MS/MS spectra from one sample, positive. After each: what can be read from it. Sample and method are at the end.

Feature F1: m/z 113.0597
57.0338 4 C3H5O+
67.0179 2
67.0543 13 C5H7+
68.0496 2
69.0335 55 C4H5O+
69.0700 4 C5H9+
70.0526 3
70.0651 2
71.0491 6 C4H7O+
72.9371 10
79.0542 5
85.0283 3 C4H5O2+
85.0647 4 C5H9O+
86.0599 4
90.9476 7
95.0128 2
95.0490 8 C6H7O+
95.0854 7
96.0807 6
108.9582 2
111.0553 2
113.0596 100 precursor
The ion is C6H9O2+. (p = 1.00). Eluted at 0.0 min.
Ranked candidates for C6H10O3 [M+H-H2O]+: (Hydroxyethyl)methacrylate, C=C(C)C(=O)OCCO: 0.14; something else: 0.86

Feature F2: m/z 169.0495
67.0543 4 C5H7+
71.0491 3
72.0444 6
81.0335 7 C5H5O+
81.0699 9 C6H9+
85.0284 4 C4H5O2+
92.0494 4
95.0491 3
95.0854 11
107.0854 4
109.0284 37 C6H5O2+
109.0648 7
109.1012 6
111.0440 9 C6H7O2+
123.0438 3
123.0804 7
123.1166 4
125.0596 4 C7H9O2+
126.0310 16 C6H6O3+•
127.0395 3
141.0545 100 C7H9O3+
142.0579 5
151.0752 6
151.1115 3
154.0260 7
169.0494 92 precursor
The ion is C8H9O4+. (p = 1.00). Eluted at 0.1 min.

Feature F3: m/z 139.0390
55.0181 4 C3H3O+
55.0546 6 C4H7+
65.0387 23 C5H5+
67.0543 4 C5H7+
68.9972 8 C3HO2+
69.0335 5 C4H5O+
69.0699 5
79.0542 5
81.0334 4
81.0698 4
83.0491 21 C5H7O+
93.0335 4 C6H5O+
93.0699 15
95.0491 8 C6H7O+
95.0855 6
96.0205 3
97.0283 4
97.0648 13
111.0440 100 C6H7O2+
111.0803 6
111.9683 5
112.0473 5
116.9722 9
121.0284 11 C7H5O2+
121.0395 7
121.0647 5
121.1012 7
129.9790 4
139.0390 47 precursor
Likely formula C7H6O3 ([M+H]+, ion C7H7O3+). (p = 0.94). Eluted at 0.1 min.
Ranked candidates for C7H6O3 [M+H]+: COC1=CC(=O)C=CC1=O: 0.13; 4-methoxycyclohexa-3,5-diene-1,2-dione, COC1=CC(=O)C(=O)C=C1: 0.09; 3-methoxy-[1,2]benzoquinone, COC1=CC=CC(=O)C1=O: 0.07; 2-hydroxy-5-methylcyclohexa-2,5-diene-1,4-dione, CC1=CC(=O)C(O)=CC1=O: 0.05; 4-(hydroxymethyl)cyclohexa-3,5-diene-1,2-dione, O=C1C=CC(CO)=CC1=O: 0.04; something else: 0.62

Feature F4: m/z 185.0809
55.0545 9 C4H7+
57.0701 7 C4H9+
69.0336 6 C4H5O+
69.0699 22 C5H9+
71.0492 6 C4H7O+
72.9370 5
81.0698 6 C6H9+
83.0855 14 C6H11+
85.0647 5 C5H9O+
93.0698 7 C7H9+
95.0853 5 C7H11+
97.0648 7 C6H9O+
97.1011 11 C7H13+
107.0855 7 C8H11+
111.0803 6 C7H11O+
113.9636 20
114.9562 19
115.9640 14
116.9719 16
117.9797 31
121.1011 7
125.0233 9 C6H5O3+
125.0596 37 C7H9O2+
131.9741 17
132.9668 24
133.9745 9
139.0754 6 C8H11O2+
149.1324 8
153.0183 21
153.0545 100 C8H9O3+
154.0624 25 C8H10O3+•
157.0494 15 C7H9O4+
161.9694 21
167.1068 6
170.0572 38 C8H10O4+•
185.0807 55 precursor
Likely formula C9H12O4 ([M+H]+, ion C9H13O4+). Likely class: Phenols. (p = 0.98). Eluted at 0.1 min.

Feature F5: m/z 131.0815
57.0336 5 C3H5O+
59.0492 4 C3H7O+
67.0541 4
69.0700 9
70.0650 6 C4H8N+
72.0442 6 C3H6NO+
72.0807 2
73.0281 4 C3H5O2+
84.0440 4 C4H6NO+
85.0283 14 C4H5O2+
85.0760 73 C4H9N2+
86.0599 19 C4H8NO+
86.0963 9
87.0439 7 C4H7O2+
88.0039 6
88.0752 6 C4H10NO+
89.0593 6 C4H9O2+
90.0549 43 C3H8NO2+
91.0287 5
95.0853 7
97.0090 5
103.0542 32
107.9502 4
113.0228 4
113.0593 4
113.0705 7 C5H9N2O+
114.0549 25 C5H8NO2+
125.9608 7
131.0811 100 precursor
The ion is C5H11N2O2+. (p = 1.00). Eluted at 0.1 min.

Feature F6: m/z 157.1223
55.0182 9 C3H3O+
55.0545 53 C4H7+
57.0338 12 C3H5O+
57.0702 21 C4H9+
67.0543 15 C5H7+
69.0335 18 C4H5O+
69.0699 100 C5H9+
71.0492 19 C4H7O+
71.0856 12 C5H11+
79.0542 16 C6H7+
81.0699 30 C6H9+
83.0491 34 C5H7O+
83.0855 71 C6H11+
93.0698 42 C7H9+
95.0491 12 C6H7O+
95.0855 28 C7H11+
97.0075 9
97.0283 21
97.0648 55 C6H9O+
97.1011 39 C7H13+
99.0441 12 C5H7O2+
106.9919 10
111.0441 23
111.0804 41 C7H11O+
111.1168 12 C8H15+
111.9683 13
115.9640 26
116.1069 12
121.1010 25 C9H13+
125.0025 40
125.0231 12
133.9746 16
139.0389 9
139.0753 37
139.1116 37 C9H15O+
157.1221 33 precursor
Likely formula C9H16O2 ([M+H]+, ion C9H17O2+). Likely class: Lactones. (p = 0.94). Eluted at 0.1 min.
Ranked candidates for C9H16O2 [M+H]+: Hept-trans-2-en-1-yl acetate, CCCCC=CCOC(C)=O: 0.07; hex-2-en-1-yl propanoate, CCCC=CCOC(=O)CC: 0.06; Delta-nonalactone, CCCCC1CCCC(=O)O1: 0.04; Allyl hexanoate, C=CCOC(=O)CCCCC: 0.03; something else: 0.80

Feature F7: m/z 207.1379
69.0335 12 C4H5O+
71.0492 35 C4H7O+
81.0700 17 C6H9+
85.0282 11 C4H5O2+
93.0698 9 C7H9+
95.0490 17 C6H7O+
95.0855 36 C7H11+
105.0698 15 C8H9+
107.0492 8 C7H7O+
107.0854 20 C8H11+
109.0648 17 C7H9O+
109.1012 19 C8H13+
119.0856 18 C9H11+
121.0647 9 C8H9O+
121.1009 12 C9H13+
123.0437 10 C7H7O2+
123.0805 29 C8H11O+
123.1169 16 C9H15+
133.1013 10 C10H13+
137.0961 67 C9H13O+
145.1008 8 C11H13+
147.0802 16 C10H11O+
147.1165 22 C11H15+
149.0960 55 C10H13O+
151.0751 12 C9H11O2+
161.0596 21
161.0959 16 C11H13O+
161.1325 21 C12H17+
165.0908 11 C10H13O2+
165.1271 21 C11H17O+
179.0697 8
180.0653 10
189.0910 10
189.1275 26 C13H17O+
189.1634 9
207.1377 100 precursor
The ion is C13H19O2+. (p = 0.99). Eluted at 0.1 min.

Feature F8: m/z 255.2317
55.0545 45 C4H7+
57.0702 77 C4H9+
67.0543 28 C5H7+
69.0699 96 C5H9+
71.0491 24 C4H7O+
71.0856 62 C5H11+
81.0699 56 C6H9+
83.0854 100 C6H11+
85.1011 32 C6H13+
93.0698 20 C7H9+
95.0491 18 C6H7O+
95.0855 51 C7H11+
97.0648 33 C6H9O+
97.1011 78 C7H13+
99.0803 10 C6H11O+
107.0854 26 C8H11+
109.1010 42 C8H13+
111.0803 20 C7H11O+
111.1167 26 C8H15+
113.9637 32
121.1010 38 C9H13+
123.0441 17
123.1167 22 C9H15+
125.0959 26
131.9740 18
135.1169 35 C10H15+
149.0959 10
149.1315 34
153.0543 10
155.0704 10
195.1011 23
219.2108 47 C16H27+
237.1122 19
237.1850 9
237.2212 20 C16H29O+
255.2327 19 precursor
The ion is C16H31O2+. Likely class: Fatty Acyls. (p = 1.00). Eluted at 0.1 min.

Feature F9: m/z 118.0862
55.0182 2
56.0498 4 C3H6N+
57.0338 3 C3H5O+
58.0655 5 C3H8N+
59.0606 7
59.0732 6
61.0286 3 C2H5O2+
69.0335 5 C4H5O+
71.0491 3 C4H7O+
72.0444 13 C3H6NO+
72.0808 45 C4H10N+
73.0284 7 C3H5O2+
74.0600 9 C3H8NO+
75.0441 2 C3H7O2+
75.0553 3
76.0393 2 C2H6NO2+
76.9330 5
83.0128 2
87.0553 2
89.0596 4 C4H9O2+
91.0542 35
94.9434 2
99.0440 2
101.0234 3
118.0861 100 precursor
The ion is C5H12NO2+. (p = 1.00). Eluted at 0.1 min.

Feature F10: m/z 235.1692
57.0701 15 C4H9+
67.0543 2 C5H7+
69.0701 2 C5H9+
71.0856 2 C5H11+
81.0699 7 C6H9+
83.0854 2 C6H11+
93.0699 4 C7H9+
95.0491 2 C6H7O+
95.0855 6 C7H11+
101.0598 7 C5H9O2+
103.0392 2
105.0696 2 C8H9+
107.0853 2 C8H11+
109.0648 1 C7H9O+
109.1012 5 C8H13+
113.9635 6
119.0851 4 C9H11+
121.1007 2 C9H13+
123.0441 2 C7H7O2+
123.0803 2 C8H11O+
123.1165 2 C9H15+
131.9738 2
135.1170 2 C10H15+
147.0800 4 C10H11O+
161.0956 2 C11H13O+
161.1323 2 C12H17+
175.0752 2
175.1115 2 C12H15O+
175.1489 2 C13H19+
177.0906 2 C11H13O2+
179.1066 20 C11H15O2+
189.0908 2
189.1274 1 C13H17O+
217.1224 5
217.1945 5
235.1689 100 precursor
Likely formula C15H22O2 ([M+H]+, ion C15H23O2+). (p = 0.93). Eluted at 0.1 min.
Ranked candidates for C15H22O2 [M+H]+: 3,5-Ditert-butyl-4-hydroxybenzaldehyde, CC(C)(C)c1cc(C=O)cc(C(C)(C)C)c1O: 0.11; 3,5-Di-tert-butylsalicylaldehyde, CC(C)(C)c1cc(C=O)c(O)c(C(C)(C)C)c1: 0.11; 3,5-Di-tert-butylbenzoic acid, CC(C)(C)c1cc(C(=O)O)cc(C(C)(C)C)c1: 0.04; something else: 0.74

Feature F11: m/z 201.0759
55.0545 8 C4H7+
57.0702 21 C4H9+
67.0544 12 C5H7+
69.0699 12 C5H9+
71.0492 11 C4H7O+
71.0855 9 C5H11+
81.0698 21 C6H9+
83.0854 8 C6H11+
85.0284 10 C4H5O2+
85.0648 8 C5H9O+
93.0698 7 C7H9+
95.0491 13 C6H7O+
95.0856 20 C7H11+
97.0647 7 C6H9O+
99.0439 11 C5H7O2+
99.0805 7 C6H11O+
109.1011 10
113.0232 24 C5H5O3+
113.0595 15 C6H9O2+
113.0958 7 C7H13O+
114.0551 15
119.0854 8
123.0438 6 C7H7O2+
123.0802 8 C8H11O+
137.0962 9
141.0182 63 C6H5O4+
141.0547 26 C7H9O3+
141.0906 7
155.0702 9 C8H11O3+
155.9747 17
157.0492 8 C7H9O4+
169.0129 8
169.0494 100 C8H9O4+
177.9568 10
183.0655 14 C9H11O4+
187.0237 22
The ion is C9H13O5+. (p = 0.96). Eluted at 0.1 min.

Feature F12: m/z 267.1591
57.0702 62 C4H9+
67.0541 42 C5H7+
69.0700 44 C5H9+
71.0491 22 C4H7O+
71.0856 62 C5H11+
73.0283 96 C3H5O2+
81.0699 65 C6H9+
83.0853 43 C6H11+
85.0648 12 C5H9O+
85.1010 38 C6H13+
89.0596 88
93.0698 30 C7H9+
95.0492 13 C6H7O+
95.0855 100 C7H11+
97.1012 37 C7H13+
99.0440 66 C5H7O2+
109.0647 38 C7H9O+
109.1013 72 C8H13+
121.1012 27 C9H13+
123.0802 28 C8H11O+
123.1168 27 C9H15+
125.0596 25 C7H9O2+
133.0856 29
133.1012 14 C10H13+
135.1167 12 C10H15+
163.1115 14 C11H15O+
167.1068 23 C10H15O2+
172.9774 22
189.1277 24 C13H17O+
191.1064 25 C12H15O2+
209.1172 71 C12H17O3+
231.1382 21 C15H19O2+
239.1474 20
249.1482 58 C15H21O3+
249.1850 13
267.1567 40 precursor
The ion is C15H23O4+. (p = 0.99). Eluted at 0.1 min.

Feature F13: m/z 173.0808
55.0183 14 C3H3O+
55.0545 18 C4H7+
57.0337 21 C3H5O+
57.0701 22 C4H9+
67.0543 22 C5H7+
69.0337 21 C4H5O+
69.0701 27 C5H9+
71.0492 42 C4H7O+
72.0444 18
81.0334 24 C5H5O+
81.0699 34 C6H9+
83.0855 17 C6H11+
84.0445 19
85.0284 51 C4H5O2+
85.0649 16 C5H9O+
89.0709 17
95.0855 44 C7H11+
99.0440 37 C5H7O2+
99.0804 21 C6H11O+
109.0646 17 C7H9O+
109.1011 21
113.0232 100 C5H5O3+
113.0597 41 C6H9O2+
119.9514 21
120.0234 13
127.0391 20 C6H7O3+
127.0754 21 C7H11O2+
131.0858 21
131.9509 14
141.0184 23
145.0641 13
149.9612 52
155.0700 14 C8H11O3+
155.1065 13
167.9717 24
173.0807 22 precursor
Likely formula C8H12O4 ([M+H]+, ion C8H13O4+). (p = 0.92). Eluted at 0.1 min.

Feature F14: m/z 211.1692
57.0338 52 C3H5O+
57.0702 47 C4H9+
67.0544 33 C5H7+
69.0699 32 C5H9+
71.0492 29 C4H7O+
71.0854 27 C5H11+
81.0698 62 C6H9+
83.0854 29 C6H11+
85.0647 24 C5H9O+
93.0700 24 C7H9+
95.0491 35 C6H7O+
95.0855 100 C7H11+
99.0442 40 C5H7O2+
105.0334 40
107.0854 28 C8H11+
109.0647 28 C7H9O+
109.1011 86 C8H13+
113.9636 70
119.0855 28
123.0438 27
123.0802 34 C8H11O+
123.1167 28 C9H15+
131.9742 49
133.1010 33 C10H13+
135.1168 49 C10H15+
137.0598 28
140.0470 25
149.0598 55
151.0390 37
151.0751 27
151.1118 25 C10H15O+
153.0907 29 C9H13O2+
165.0908 29
167.0697 24
175.1483 32 C13H19+
193.1223 40
Likely formula C13H22O2 ([M+H]+, ion C13H23O2+). (p = 1.00). Eluted at 0.1 min.
Ranked candidates for C13H22O2 [M+H]+: 1,5-Dimethyl-1-vinylhex-4-enyl propionate, C=CC(C)(CCC=C(C)C)OC(=O)CC: 0.16; 2-[(6S)-6-methyloctyl]-2H-uran-5-one, CCC(C)CCCCCC1C=CC(=O)O1: 0.04; Neryl propionate, CCC(=O)OCC=C(C)CCC=C(C)C: 0.03; something else: 0.77

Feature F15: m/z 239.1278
55.0545 16 C4H7+
57.0701 69 C4H9+
67.0543 37 C5H7+
69.0700 32 C5H9+
71.0493 21 C4H7O+
71.0855 59 C5H11+
81.0699 57 C6H9+
83.0854 36 C6H11+
85.0649 15 C5H9O+
85.1012 25 C6H13+
89.0597 100 C4H9O2+
95.0492 26 C6H7O+
95.0855 83 C7H11+
97.0649 14 C6H9O+
97.1011 16 C7H13+
99.0441 19 C5H7O2+
107.0857 16 C8H11+
109.0647 29 C7H9O+
109.1012 60 C8H13+
119.0855 17 C9H11+
123.0805 16 C8H11O+
123.1168 22 C9H15+
126.9717 21
133.0859 38 C6H13O3+
135.0805 18 C9H11O+
135.1167 16 C10H15+
137.0961 13 C9H13O+
144.9826 23
153.0911 48 C9H13O2+
161.0959 18 C11H13O+
172.9776 18
179.1066 19 C11H15O2+
193.1220 13 C12H17O2+
221.1173 36 C13H17O3+
221.1535 15
239.1275 19 precursor
Likely formula C13H18O4 ([M+H]+, ion C13H19O4+). (p = 0.92). Eluted at 0.2 min.

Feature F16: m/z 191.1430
57.0702 11 C4H9+
59.0496 14 C3H7O+
69.0336 20 C4H5O+
69.0702 13 C5H9+
79.0544 12 C6H7+
81.0699 23 C6H9+
83.0492 10 C5H7O+
93.0696 20 C7H9+
95.0493 12 C6H7O+
95.0854 23 C7H11+
99.0440 13
105.0700 12 C8H9+
107.0490 11 C7H7O+
107.0854 40 C8H11+
109.0649 10 C7H9O+
109.1013 19 C8H13+
121.0650 10 C8H9O+
121.1011 34 C9H13+
131.0490 15
131.0856 25 C10H11+
133.0647 11 C9H9O+
133.1013 91 C10H13+
135.0804 42 C9H11O+
135.1168 28 C10H15+
137.0962 21 C9H13O+
145.0649 13
145.1014 31 C11H13+
147.1171 12 C11H15+
149.0961 21 C10H13O+
149.1326 21 C11H17+
163.0395 12
163.0751 21
163.1117 7 C11H15O+
173.0959 25
173.1325 30 C13H17+
191.1429 100 precursor
The ion is C13H19O+. (p = 1.00). Eluted at 0.2 min.

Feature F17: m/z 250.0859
57.0701 5
59.0495 6
67.0543 4
69.0699 5
71.0856 4
73.0283 11 C3H5O2+
81.0698 9
87.0439 4
91.0542 4
93.0697 5
95.0854 17
105.0335 20 C7H5O+
107.0855 10
109.0647 10
109.1011 13
121.0648 4
121.1013 4
123.0802 5
123.1167 5
135.0810 4
135.1167 5
137.0596 4
137.0961 4
143.0858 4
145.1016 5
149.0958 5
191.1080 8
193.1221 14
204.0815 19 C15H10N+
205.0848 4
205.1225 5
222.0914 4
232.0758 100 C16H10NO+
233.0790 10
233.1165 4
250.0871 30 precursor
Likely formula C16H11NO2 ([M+H]+, ion C16H12NO2+). (p = 0.96). Eluted at 0.2 min.

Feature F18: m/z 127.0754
53.0388 10 C4H5+
55.0182 6 C3H3O+
55.0546 20 C4H7+
57.0338 19 C3H5O+
57.0702 11 C4H9+
67.0543 33 C5H7+
67.9349 14
68.0495 6
69.0336 22 C4H5O+
69.0699 13 C5H9+
70.0652 7
71.0128 8 C3H3O2+
71.0491 28 C4H7O+
79.0544 16 C6H7+
81.0335 44 C5H5O+
81.0699 100 C6H9+
82.0650 20
83.0127 7 C4H3O2+
83.0491 37 C5H7O+
83.0856 11 C6H11+
84.0558 14
85.0284 20 C4H5O2+
85.0647 40 C5H9O+
86.0600 12
97.0285 6 C5H5O2+
99.0440 52 C5H7O2+
99.0804 16 C6H11O+
100.0756 13
109.0284 62
109.0648 43 C7H9O+
109.0761 6
109.1012 41
110.0600 7
111.0915 13
118.9429 8
127.0752 75 precursor
The ion is C7H11O2+. (p = 0.99). Eluted at 0.2 min.

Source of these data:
Source given for the study: built environment
Instrument: Q Exactive
Study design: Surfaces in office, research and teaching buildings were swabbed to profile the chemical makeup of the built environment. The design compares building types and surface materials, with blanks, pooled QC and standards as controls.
Sample: method: C18 positive ESI Q Exactive Plus; extract: 50% ethanol; surface location: elevator_callButton; setting: office building; material: plastic surface swab
Study: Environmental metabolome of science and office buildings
